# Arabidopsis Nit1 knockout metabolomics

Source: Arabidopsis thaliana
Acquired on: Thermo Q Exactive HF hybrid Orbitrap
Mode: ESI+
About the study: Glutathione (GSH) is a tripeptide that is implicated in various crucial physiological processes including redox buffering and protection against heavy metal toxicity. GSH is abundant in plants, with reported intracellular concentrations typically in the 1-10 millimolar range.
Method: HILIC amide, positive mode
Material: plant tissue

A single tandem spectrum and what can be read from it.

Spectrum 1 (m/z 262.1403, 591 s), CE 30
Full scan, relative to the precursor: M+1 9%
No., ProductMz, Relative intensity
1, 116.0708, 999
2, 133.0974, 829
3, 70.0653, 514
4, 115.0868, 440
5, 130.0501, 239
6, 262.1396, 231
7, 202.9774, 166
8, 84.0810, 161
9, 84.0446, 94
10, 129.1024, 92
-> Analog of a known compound (NC(CCCCNC(=O)CCC(N)C(=O)O)C(=O)O); mass difference -14.0157, -CH2. Likely C10H19N3O5, observed as [M+H]+. Most simply one CH2 fewer (demethylated form or lower homolog), position undetermined. Treat the relationship as a lead only.
Peak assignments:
70.0653: C4H8N+ (C6H12N2O5 lost)
84.0446: C4H6NO+ (C6H14N2O4 lost)
84.0810: C5H10N+ (C5H10N2O5 lost)
115.0868: C5H11N2O+ (C5H9NO4 lost)
116.0708: C5H10NO2+ (C5H10N2O3 lost)
129.1024: C6H13N2O+ (C4H7NO4 lost)
130.0501: C5H8NO3+ (C5H12N2O2 lost)
133.0974: C5H13N2O2+ (C5H7NO3 lost)
262.1396: C10H20N3O5+ (precursor)
